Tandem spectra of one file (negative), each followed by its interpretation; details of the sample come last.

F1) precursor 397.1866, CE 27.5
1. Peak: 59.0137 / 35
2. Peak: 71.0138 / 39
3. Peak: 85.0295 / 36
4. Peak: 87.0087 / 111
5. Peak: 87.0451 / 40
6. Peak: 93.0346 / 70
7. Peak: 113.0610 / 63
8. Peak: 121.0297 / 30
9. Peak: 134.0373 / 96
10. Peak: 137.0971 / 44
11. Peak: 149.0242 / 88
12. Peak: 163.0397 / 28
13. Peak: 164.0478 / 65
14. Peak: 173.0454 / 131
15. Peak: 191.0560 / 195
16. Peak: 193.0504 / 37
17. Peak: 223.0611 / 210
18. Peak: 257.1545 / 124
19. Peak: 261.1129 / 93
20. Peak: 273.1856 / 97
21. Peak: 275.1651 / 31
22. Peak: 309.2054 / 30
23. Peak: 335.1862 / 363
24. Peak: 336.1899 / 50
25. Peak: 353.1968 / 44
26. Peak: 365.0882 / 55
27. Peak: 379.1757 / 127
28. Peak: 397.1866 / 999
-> Fragment formulas: 335.1862 C19H27O5-, 223.0611 C11H11O5-, 191.0560 C7H11O6-. Ion C20H29O8-, likely [M-H]- of C20H30O8; structure open.

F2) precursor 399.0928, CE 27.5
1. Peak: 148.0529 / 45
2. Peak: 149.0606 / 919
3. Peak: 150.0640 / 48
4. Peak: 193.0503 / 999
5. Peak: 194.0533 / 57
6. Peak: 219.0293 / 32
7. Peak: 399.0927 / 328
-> Fragment formulas: 193.0503 C10H9O4-, 149.0606 C9H9O2-. Ion C17H19O11-, likely [M-H]- of C17H20O11; structure open.

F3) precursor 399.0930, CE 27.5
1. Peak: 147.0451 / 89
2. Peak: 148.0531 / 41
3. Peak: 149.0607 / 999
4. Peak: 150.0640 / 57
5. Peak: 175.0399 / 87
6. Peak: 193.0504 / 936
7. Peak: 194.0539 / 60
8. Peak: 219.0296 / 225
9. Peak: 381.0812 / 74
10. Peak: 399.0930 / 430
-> Ion C17H19O11-, likely [M-H]- of C17H20O11; structure open.

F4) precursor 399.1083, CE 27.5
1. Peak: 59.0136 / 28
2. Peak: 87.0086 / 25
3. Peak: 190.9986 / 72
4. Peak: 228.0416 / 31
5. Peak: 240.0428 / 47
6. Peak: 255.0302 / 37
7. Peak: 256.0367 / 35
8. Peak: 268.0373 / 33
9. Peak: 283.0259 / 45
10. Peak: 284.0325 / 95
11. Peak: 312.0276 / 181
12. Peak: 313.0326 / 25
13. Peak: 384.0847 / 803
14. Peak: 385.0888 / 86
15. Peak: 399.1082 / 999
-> Ion C21H19O8-, likely [M-H]- of C21H20O8; structure open.

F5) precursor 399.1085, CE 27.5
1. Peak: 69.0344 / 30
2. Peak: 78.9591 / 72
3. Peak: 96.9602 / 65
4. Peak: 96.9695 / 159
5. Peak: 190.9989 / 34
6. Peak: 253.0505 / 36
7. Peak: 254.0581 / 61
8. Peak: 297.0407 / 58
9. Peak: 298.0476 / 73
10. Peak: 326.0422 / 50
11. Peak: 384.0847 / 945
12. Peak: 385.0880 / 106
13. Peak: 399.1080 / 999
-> Ion C21H19O8-, likely [M-H]- of C21H20O8; structure open.

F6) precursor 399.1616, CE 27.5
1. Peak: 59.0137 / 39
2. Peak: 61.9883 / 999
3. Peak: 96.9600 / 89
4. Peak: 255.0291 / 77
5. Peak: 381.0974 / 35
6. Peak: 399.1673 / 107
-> No annotation.

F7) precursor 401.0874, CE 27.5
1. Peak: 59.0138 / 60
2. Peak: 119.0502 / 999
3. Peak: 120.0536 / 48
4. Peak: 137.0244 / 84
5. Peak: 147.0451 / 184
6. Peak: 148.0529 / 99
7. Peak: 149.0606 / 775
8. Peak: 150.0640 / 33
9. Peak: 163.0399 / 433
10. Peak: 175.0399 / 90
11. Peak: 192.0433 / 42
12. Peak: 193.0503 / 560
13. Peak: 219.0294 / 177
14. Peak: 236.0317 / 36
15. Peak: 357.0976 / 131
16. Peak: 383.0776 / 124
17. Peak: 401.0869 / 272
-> Fragments: 219.0294 C11H7O5-, 193.0503 C10H9O4-, 163.0399 C9H7O3-, 149.0606 C9H9O2-, 147.0451 C9H7O2-, 119.0502 C8H7O-. Ion C20H17O9-, likely [M-H]- of C20H18O9; structure open.
Structure candidates for C20H18O9 [M-H]-, most likely first: Cimicifugic acid K, O=C(C=Cc1ccc(O)cc1)OC(C(=O)O)C(O)(Cc1ccc(O)cc1)C(=O)O (0.13); none of these (0.87)

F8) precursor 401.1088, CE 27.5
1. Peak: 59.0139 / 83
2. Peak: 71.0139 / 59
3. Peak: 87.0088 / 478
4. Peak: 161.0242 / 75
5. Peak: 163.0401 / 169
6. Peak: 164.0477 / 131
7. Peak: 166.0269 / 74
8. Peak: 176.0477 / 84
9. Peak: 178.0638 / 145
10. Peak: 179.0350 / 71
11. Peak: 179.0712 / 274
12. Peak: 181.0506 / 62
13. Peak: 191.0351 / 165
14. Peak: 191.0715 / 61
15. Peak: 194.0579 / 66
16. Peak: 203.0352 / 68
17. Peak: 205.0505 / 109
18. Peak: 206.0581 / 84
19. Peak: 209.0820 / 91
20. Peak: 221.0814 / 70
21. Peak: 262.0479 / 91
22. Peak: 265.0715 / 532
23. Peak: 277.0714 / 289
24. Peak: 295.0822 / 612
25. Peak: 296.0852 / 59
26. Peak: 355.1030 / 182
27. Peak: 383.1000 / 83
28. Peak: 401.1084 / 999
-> Fragments: 295.0822 C14H15O7-, 277.0714 C14H13O6-, 265.0715 C13H13O6-, 87.0088 C3H3O3-. The ion is C17H21O11-.

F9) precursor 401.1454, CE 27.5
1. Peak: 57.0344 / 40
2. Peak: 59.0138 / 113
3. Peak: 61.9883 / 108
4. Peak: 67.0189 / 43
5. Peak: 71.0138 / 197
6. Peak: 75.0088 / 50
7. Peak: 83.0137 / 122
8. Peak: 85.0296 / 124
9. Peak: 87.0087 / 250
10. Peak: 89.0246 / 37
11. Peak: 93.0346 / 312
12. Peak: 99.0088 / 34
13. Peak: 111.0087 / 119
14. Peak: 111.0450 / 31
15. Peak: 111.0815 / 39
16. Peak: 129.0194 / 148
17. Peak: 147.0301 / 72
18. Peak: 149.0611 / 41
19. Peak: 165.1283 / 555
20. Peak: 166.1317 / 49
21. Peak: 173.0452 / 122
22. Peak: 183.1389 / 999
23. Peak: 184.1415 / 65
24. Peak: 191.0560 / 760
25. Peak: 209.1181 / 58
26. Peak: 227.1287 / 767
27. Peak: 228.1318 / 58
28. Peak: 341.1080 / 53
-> The ion is C18H25O10-.

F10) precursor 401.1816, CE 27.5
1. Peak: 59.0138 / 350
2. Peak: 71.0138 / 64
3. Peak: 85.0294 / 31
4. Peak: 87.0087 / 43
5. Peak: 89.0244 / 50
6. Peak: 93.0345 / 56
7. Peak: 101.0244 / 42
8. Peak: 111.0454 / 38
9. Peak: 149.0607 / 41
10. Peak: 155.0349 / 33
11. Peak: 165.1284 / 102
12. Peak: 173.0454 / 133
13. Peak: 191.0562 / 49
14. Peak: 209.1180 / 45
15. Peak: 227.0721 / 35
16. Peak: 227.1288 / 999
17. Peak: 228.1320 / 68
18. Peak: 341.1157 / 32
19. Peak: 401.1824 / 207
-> Ion C19H29O9-, likely [M-H]- of C19H30O9; structure open.

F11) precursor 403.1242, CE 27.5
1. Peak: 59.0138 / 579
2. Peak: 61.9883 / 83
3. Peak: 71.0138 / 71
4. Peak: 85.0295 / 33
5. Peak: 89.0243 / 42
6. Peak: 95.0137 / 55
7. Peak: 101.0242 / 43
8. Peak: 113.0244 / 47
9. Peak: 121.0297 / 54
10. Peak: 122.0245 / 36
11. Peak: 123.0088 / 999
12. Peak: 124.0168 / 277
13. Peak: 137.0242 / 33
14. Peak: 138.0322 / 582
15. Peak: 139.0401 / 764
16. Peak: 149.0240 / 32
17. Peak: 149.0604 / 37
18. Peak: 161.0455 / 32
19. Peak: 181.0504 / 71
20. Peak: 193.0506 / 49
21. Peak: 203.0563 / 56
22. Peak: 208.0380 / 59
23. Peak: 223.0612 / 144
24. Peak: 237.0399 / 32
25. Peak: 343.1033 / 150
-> The ion is C17H23O11-.

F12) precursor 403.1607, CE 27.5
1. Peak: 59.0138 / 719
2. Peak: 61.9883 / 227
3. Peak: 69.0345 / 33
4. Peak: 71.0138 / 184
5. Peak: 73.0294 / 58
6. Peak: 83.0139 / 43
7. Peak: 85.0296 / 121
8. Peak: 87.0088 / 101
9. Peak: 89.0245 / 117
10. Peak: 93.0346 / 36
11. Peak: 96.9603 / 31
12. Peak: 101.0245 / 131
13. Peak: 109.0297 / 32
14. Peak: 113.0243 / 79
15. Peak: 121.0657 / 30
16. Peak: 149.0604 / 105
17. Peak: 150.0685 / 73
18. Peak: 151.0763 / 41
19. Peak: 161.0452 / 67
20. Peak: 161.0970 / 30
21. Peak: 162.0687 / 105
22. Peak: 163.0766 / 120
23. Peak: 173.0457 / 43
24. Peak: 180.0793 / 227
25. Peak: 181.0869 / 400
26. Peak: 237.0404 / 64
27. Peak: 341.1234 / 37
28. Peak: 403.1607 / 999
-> Main product ions: 181.0869 C10H13O3-, 163.0766 C10H11O2-, 101.0245 C4H5O3-, 85.0296 C4H5O2-, 71.0138 C3H3O2-, 59.0138 C2H3O2-. The ion is C18H27O10-.

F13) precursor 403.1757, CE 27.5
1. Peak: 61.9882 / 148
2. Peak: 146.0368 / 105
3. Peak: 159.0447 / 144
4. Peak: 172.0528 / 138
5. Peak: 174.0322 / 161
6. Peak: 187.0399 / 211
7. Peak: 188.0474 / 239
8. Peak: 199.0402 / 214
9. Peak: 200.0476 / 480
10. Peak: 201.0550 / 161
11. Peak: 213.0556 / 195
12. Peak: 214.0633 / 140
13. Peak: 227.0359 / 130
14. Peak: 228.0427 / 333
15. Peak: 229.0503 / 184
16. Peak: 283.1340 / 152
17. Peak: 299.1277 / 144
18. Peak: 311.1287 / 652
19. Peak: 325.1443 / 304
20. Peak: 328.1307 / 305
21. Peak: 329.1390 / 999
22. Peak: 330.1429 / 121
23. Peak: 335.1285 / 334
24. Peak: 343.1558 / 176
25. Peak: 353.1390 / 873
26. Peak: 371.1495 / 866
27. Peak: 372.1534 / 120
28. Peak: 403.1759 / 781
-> The ion is C22H27O7-.

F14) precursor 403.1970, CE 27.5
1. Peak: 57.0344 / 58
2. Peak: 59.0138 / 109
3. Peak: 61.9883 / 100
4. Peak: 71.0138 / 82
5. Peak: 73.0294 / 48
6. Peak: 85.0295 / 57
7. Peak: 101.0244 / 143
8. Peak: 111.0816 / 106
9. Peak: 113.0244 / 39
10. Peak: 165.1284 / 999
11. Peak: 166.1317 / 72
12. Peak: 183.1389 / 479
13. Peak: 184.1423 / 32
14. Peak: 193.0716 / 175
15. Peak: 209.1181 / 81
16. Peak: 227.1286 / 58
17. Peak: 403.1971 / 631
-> Ion C19H31O9-, likely [M-H]- of C19H32O9; structure open.

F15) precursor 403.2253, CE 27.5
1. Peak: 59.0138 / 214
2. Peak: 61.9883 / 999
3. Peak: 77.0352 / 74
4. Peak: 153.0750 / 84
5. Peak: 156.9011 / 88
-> No confident match or formula.

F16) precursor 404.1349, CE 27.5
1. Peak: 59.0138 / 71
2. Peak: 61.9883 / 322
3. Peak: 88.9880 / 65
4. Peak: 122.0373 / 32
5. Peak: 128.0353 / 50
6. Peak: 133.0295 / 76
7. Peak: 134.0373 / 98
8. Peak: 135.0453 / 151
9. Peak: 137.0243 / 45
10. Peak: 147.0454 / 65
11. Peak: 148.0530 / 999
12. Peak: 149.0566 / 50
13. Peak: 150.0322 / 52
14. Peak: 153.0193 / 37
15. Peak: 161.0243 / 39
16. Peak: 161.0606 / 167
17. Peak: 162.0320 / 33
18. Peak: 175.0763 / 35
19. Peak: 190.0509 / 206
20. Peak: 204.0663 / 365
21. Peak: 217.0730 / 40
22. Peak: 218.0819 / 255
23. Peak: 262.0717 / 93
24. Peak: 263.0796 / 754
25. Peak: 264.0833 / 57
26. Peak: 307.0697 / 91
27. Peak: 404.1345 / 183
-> Best ion formula, uncertain: C20H22NO8-.

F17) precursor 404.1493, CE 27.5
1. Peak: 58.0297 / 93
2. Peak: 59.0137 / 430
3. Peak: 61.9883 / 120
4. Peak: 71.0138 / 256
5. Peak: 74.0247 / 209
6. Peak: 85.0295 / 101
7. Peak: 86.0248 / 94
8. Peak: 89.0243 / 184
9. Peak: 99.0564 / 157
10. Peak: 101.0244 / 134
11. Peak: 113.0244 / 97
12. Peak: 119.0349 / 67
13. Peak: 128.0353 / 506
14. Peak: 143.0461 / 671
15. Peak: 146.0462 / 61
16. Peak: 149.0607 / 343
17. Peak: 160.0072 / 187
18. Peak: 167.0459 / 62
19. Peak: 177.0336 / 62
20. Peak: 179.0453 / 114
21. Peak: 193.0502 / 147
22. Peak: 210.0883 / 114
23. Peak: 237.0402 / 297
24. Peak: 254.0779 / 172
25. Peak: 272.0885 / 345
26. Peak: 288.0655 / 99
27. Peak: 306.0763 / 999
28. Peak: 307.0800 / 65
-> The ion is C16H26N3O7S-. Likely class: Carboxylic acids and derivatives.

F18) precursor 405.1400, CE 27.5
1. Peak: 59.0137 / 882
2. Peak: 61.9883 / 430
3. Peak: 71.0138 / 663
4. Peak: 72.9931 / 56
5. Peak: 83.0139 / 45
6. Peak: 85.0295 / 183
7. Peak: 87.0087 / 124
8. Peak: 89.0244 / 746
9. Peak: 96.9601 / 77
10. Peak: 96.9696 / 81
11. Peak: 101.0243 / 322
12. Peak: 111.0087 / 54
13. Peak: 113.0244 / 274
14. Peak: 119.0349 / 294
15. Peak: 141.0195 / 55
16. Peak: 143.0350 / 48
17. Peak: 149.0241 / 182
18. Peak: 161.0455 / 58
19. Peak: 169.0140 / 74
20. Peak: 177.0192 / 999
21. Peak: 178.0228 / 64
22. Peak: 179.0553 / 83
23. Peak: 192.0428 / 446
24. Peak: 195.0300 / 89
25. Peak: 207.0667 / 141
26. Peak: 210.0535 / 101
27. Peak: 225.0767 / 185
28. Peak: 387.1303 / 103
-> The ion is C17H25O11-.

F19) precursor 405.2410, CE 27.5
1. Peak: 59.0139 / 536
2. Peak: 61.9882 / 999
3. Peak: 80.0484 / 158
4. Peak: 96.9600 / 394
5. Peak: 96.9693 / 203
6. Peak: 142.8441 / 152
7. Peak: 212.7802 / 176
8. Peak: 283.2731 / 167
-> Not annotated.

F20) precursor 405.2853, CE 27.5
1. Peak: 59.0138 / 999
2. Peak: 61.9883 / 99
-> The ion is C21H41O7-.

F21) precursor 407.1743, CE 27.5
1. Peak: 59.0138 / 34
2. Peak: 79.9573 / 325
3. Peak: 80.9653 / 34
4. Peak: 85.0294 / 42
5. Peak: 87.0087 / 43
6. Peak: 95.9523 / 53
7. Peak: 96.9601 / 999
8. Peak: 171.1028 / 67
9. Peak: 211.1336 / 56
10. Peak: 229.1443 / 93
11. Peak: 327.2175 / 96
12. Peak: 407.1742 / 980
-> Ion C18H31O8S-, likely [M-H]- of C18H32O8S; structure open.

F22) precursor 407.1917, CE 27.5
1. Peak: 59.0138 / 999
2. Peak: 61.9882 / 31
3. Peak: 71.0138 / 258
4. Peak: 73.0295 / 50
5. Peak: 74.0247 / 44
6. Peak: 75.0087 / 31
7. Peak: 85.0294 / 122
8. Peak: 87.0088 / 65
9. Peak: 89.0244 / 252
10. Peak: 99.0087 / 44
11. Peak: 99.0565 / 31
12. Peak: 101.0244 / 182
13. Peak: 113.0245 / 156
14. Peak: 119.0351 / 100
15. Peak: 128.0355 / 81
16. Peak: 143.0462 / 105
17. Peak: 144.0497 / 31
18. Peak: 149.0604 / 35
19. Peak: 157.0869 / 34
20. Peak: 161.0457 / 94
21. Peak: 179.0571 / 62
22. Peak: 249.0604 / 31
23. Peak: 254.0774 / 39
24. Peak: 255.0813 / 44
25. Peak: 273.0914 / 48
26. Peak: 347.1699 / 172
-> The ion is C18H31O10-.
